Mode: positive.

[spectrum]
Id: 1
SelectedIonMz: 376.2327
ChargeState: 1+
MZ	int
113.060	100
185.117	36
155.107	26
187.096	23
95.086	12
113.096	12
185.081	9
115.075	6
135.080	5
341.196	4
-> Likely formula C18H30O7 ([M+NH4]+, ion C18H34NO7+). Likely class: Carboxylic acids and derivatives. It comes off at 4.3 min.
Fragment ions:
  341.196 C18H29O6+ (loss of H2O + NH3)
  187.096 C9H15O4+
  185.117 C10H17O3+
  185.081 C9H13O4+
  155.107 C9H15O2+
  135.080 C9H11O+
  115.075 C6H11O2+
  113.096 C7H13O+
  113.060 C6H9O2+
  95.086 C7H11+

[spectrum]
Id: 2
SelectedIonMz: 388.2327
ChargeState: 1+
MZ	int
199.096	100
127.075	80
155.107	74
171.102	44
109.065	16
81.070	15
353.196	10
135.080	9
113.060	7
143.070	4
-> Likely formula C19H30O7 ([M+NH4]+, ion C19H34NO7+). Likely class: Carboxylic acids and derivatives. It comes off at 4.5 min.
Fragment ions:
  353.196 C19H29O6+ (loss of H2O + NH3)
  199.096 C10H15O4+
  171.102 C9H15O3+
  155.107 C9H15O2+
  143.070 C7H11O3+
  135.080 C9H11O+
  127.075 C7H11O2+
  113.060 C6H9O2+
  109.065 C7H9O+
  81.070 C6H9+

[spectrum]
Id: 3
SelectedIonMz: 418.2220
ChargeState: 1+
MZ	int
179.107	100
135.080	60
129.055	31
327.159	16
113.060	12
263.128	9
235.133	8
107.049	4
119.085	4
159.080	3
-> Likely formula C23H28O6 ([M+NH4]+, ion C23H32NO6+). Likely class: Benzene and substituted derivatives. It comes off at 4.5 min.
Fragment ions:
  327.159 C20H23O4+ (loss of C3H9NO2)
  263.128 C15H19O4+
  235.133 C14H19O3+
  179.107 C11H15O2+
  135.080 C9H11O+
  129.055 C6H9O3+
  113.060 C6H9O2+

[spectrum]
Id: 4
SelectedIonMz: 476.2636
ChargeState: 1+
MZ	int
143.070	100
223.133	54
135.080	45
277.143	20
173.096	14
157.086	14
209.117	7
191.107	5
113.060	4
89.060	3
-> Likely formula C26H34O7 ([M+NH4]+, ion C26H38NO7+). Likely class: Benzene and substituted derivatives. It comes off at 4.6 min.
Chance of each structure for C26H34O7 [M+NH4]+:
  CC=CC(=O)OCC(O)COc1ccc(C(C)(C)c2ccc(OCC(O)COC)cc2)cc1, p=13%
  C=C(C)C(=O)OCC(O)COc1ccc(C(C)(C)c2ccc(OCC(O)COC)cc2)cc1 (in silico), p=10%
  something else, p=77%
Fragment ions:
  277.143 C16H21O4+
  223.133 C13H19O3+
  209.117 C12H17O3+
  191.107 C12H15O2+
  173.096 C12H13O+
  157.086 C8H13O3+
  143.070 C7H11O3+
  135.080 C9H11O+

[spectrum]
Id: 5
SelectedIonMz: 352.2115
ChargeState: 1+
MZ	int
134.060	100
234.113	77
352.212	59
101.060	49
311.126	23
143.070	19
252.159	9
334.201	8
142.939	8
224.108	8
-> Likely formula C19H29NO5 ([M+H]+, ion C19H30NO5+). It comes off at 4.6 min.
Fragment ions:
  352.212 C19H30NO5+ precursor
  334.201 C19H28NO4+ (loss of H2O)
  252.159 C14H22NO3+
  234.113 C13H16NO3+
  143.070 C7H11O3+
  134.060 C8H8NO+
  101.060 C5H9O2+

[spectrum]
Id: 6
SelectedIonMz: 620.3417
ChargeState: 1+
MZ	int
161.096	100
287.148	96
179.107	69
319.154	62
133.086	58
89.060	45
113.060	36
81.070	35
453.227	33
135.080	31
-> Likely formula C33H46O10 ([M+NH4]+, ion C33H50NO10+). Likely class: Benzene and substituted derivatives. It comes off at 4.7 min.
Fragment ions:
  319.154 C18H23O5+
  287.148 C14H23O6+
  179.107 C11H15O2+
  161.096 C11H13O+
  135.080 C9H11O+
  133.086 C6H13O3+
  113.060 C6H9O2+
  89.060 C4H9O2+
  81.070 C6H9+

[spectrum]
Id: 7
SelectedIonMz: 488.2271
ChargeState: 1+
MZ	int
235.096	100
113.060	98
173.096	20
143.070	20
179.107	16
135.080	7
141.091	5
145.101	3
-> Likely formula C26H30O8 ([M+NH4]+, ion C26H34NO8+). Likely class: Benzene and substituted derivatives. It comes off at 4.8 min.
Chance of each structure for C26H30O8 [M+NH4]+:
  C=C(C)C(=O)OCC(O)COc1ccc(C(C)(C)c2ccc(OCC3COC(=O)O3)cc2)cc1 (in silico), p=22%
  something else, p=78%
Fragment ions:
  235.096 C13H15O4+
  179.107 C11H15O2+
  173.096 C12H13O+
  143.070 C7H11O3+
  141.091 C8H13O2+
  135.080 C9H11O+
  113.060 C6H9O2+

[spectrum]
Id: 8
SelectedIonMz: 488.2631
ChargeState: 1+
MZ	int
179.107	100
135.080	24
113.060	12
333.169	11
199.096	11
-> Likely formula C27H34O7 ([M+NH4]+, ion C27H38NO7+). Likely class: Benzene and substituted derivatives. It comes off at 4.8 min.
Fragment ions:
  333.169 C19H25O5+
  199.096 C10H15O4+
  179.107 C11H15O2+
  135.080 C9H11O+
  113.060 C6H9O2+

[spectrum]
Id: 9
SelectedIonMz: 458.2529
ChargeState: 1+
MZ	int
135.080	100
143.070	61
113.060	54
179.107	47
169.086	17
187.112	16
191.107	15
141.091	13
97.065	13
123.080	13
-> Likely formula C26H32O6 ([M+NH4]+, ion C26H36NO6+). It comes off at 4.9 min.
Fragment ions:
  191.107 C12H15O2+
  187.112 C13H15O+
  179.107 C11H15O2+
  169.086 C9H13O3+
  143.070 C7H11O3+
  141.091 C8H13O2+
  135.080 C9H11O+
  123.080 C8H11O+
  113.060 C6H9O2+
  97.065 C6H9O+

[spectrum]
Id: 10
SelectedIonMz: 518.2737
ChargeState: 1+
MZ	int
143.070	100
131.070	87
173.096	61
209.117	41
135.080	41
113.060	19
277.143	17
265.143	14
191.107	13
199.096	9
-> Likely formula C28H36O8 ([M+NH4]+, ion C28H40NO8+). It comes off at 4.9 min.
Chance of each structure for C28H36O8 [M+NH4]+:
  C=C(C)C(=O)OCC(O)COc1ccc(C(C)(C)c2ccc(OCC(O)COC(=O)CC)cc2)cc1 (in silico), p=19%
  C=CC(O)OCC(O)COc1ccc(C(C)(C)c2ccc(OCC(O)COC3OC3C=C)cc2)cc1, p=4%
  something else, p=77%
Fragment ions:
  277.143 C16H21O4+
  265.143 C15H21O4+
  209.117 C12H17O3+
  199.096 C10H15O4+
  191.107 C12H15O2+
  173.096 C12H13O+
  143.070 C7H11O3+
  135.080 C9H11O+
  131.070 C6H11O3+
  113.060 C6H9O2+

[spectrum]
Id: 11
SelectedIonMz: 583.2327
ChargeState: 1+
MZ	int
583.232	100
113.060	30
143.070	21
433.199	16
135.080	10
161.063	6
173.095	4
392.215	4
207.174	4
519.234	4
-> Likely formula C30H40O8S ([M+Na]+, ion C30H40NaO8S+). Likely class: Benzene and substituted derivatives. This ion alone may not settle the call. It comes off at 5.2 min.
Fragment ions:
  583.232 C30H40NaO8S+ precursor
  519.234 C29H36NaO7+ (loss of CH4OS)
  207.174 C14H23O+
  161.063 C7H13O2S+
  143.070 C7H11O3+
  135.080 C9H11O+
  113.060 C6H9O2+

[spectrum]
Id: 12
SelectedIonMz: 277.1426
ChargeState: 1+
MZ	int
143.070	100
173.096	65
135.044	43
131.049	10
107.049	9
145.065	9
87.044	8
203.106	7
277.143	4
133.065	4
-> Tentative composition C16H21O4+. It comes off at 5.3 min.
Fragment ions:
  277.143 C16H21O4+ precursor
  203.106 C13H15O2+ (loss of C3H6O2)
  173.096 C12H13O+
  145.065 C10H9O+
  143.070 C7H11O3+
  135.044 C8H7O2+
  133.065 C9H9O+
  131.049 C9H7O+
  107.049 C7H7O+
  87.044 C4H7O2+

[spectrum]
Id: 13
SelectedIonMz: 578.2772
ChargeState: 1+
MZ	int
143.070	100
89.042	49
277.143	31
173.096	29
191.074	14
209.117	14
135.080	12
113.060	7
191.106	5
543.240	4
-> Likely formula C30H40O8S ([M+NH4]+, ion C30H44NO8S+). Likely class: Benzene and substituted derivatives. It comes off at 5.3 min.
Chance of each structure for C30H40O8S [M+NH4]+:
  C=C(C)C(=O)OCC(O)COc1ccc(C(C)(C)c2ccc(OCC(O)COC(=O)C(C)(C)SC)cc2)cc1 (in silico), p=12%
  something else, p=88%
Fragment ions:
  543.240 C30H39O7S+ (loss of H2O + NH3)
  277.143 C16H21O4+
  209.117 C12H17O3+
  191.106 C12H15O2+
  191.074 C8H15O3S+
  173.096 C12H13O+
  143.070 C7H11O3+
  135.080 C9H11O+
  113.060 C6H9O2+
  89.042 C4H9S+

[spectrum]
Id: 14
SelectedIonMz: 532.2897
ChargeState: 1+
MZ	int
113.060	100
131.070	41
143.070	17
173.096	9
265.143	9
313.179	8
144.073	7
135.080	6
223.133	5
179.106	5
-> Likely formula C29H38O8 ([M+NH4]+, ion C29H42NO8+). Likely class: Benzene and substituted derivatives. It comes off at 5.3 min.
Fragment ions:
  313.179 C20H25O3+
  265.143 C15H21O4+
  223.133 C13H19O3+
  179.106 C11H15O2+
  173.096 C12H13O+
  143.070 C7H11O3+
  135.080 C9H11O+
  131.070 C6H11O3+
  113.060 C6H9O2+

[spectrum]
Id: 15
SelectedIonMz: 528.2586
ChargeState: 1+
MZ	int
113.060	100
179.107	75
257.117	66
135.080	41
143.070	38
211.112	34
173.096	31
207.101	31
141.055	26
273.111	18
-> Likely formula C29H34O8 ([M+NH4]+, ion C29H38NO8+). Likely class: Benzene and substituted derivatives. It comes off at 5.4 min.
Fragment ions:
  273.111 C16H17O4+
  257.117 C16H17O3+
  211.112 C15H15O+
  207.101 C12H15O3+
  179.107 C11H15O2+
  173.096 C12H13O+
  143.070 C7H11O3+
  141.055 C7H9O3+
  135.080 C9H11O+
  113.060 C6H9O2+

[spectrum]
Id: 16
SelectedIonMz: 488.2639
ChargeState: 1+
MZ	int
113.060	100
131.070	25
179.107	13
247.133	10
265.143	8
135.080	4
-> Likely formula C27H34O7 ([M+NH4]+, ion C27H38NO7+). Likely class: Benzene and substituted derivatives. It comes off at 5.4 min.
Fragment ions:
  265.143 C15H21O4+
  247.133 C15H19O3+
  179.107 C11H15O2+
  131.070 C6H11O3+
  113.060 C6H9O2+

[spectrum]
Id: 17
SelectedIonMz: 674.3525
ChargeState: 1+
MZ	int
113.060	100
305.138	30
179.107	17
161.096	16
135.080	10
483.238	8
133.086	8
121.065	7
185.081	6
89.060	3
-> Likely formula C36H48O11 ([M+NH4]+, ion C36H52NO11+). It comes off at 5.4 min.
Fragment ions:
  483.238 C28H35O7+
  305.138 C17H21O5+
  185.081 C9H13O4+
  179.107 C11H15O2+
  161.096 C11H13O+
  135.080 C9H11O+
  133.086 C6H13O3+
  121.065 C8H9O+
  113.060 C6H9O2+

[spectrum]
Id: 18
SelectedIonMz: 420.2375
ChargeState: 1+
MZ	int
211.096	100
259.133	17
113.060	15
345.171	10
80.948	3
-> Likely formula C23H30O6 ([M+NH4]+, ion C23H34NO6+). Likely class: Benzene and substituted derivatives. It comes off at 5.4 min.
Fragment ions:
  259.133 C16H19O3+
  211.096 C11H15O4+
  113.060 C6H9O2+

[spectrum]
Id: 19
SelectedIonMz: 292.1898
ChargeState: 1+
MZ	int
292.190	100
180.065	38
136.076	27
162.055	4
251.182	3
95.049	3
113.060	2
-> Likely formula C17H25NO3 ([M+H]+, ion C17H26NO3+). Likely class: Benzene and substituted derivatives. It comes off at 5.5 min.
Chance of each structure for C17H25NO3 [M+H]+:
  octyl 4-acetamidobenzoate, CCCCCCCCOC(=O)c1ccc(NC(C)=O)cc1 (in silico), p=14%
  CCCCCCCCOC(=O)c1ccc(N(C)C=O)cc1 (in silico), p=5%
  something else, p=81%
Fragment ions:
  292.190 C17H26NO3+ precursor
  180.065 C9H10NO3+
  162.055 C9H8NO2+
  136.076 C8H10NO+
  113.060 C6H9O2+
  95.049 C6H7O+

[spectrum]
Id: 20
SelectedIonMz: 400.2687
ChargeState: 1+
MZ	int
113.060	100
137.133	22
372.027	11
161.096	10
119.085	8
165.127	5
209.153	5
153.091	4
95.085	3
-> Likely formula C21H34O6 ([M+NH4]+, ion C21H38NO6+). It comes off at 5.6 min.
Fragment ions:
  209.153 C13H21O2+
  165.127 C11H17O+
  161.096 C11H13O+
  153.091 C9H13O2+
  137.133 C10H17+
  119.085 C9H11+
  113.060 C6H9O2+

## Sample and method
Organism: Homo sapiens
Mass spectrometer: Q Exactive
This injection: method: C18 reverse phase, ESI positive, Q Exactive; material: tooth powder; clinical group: no disease reported; extract: methanol-water (1:1)
Title: phase2 1000 teeth
Keywords: Teeth, Stains
MassIVE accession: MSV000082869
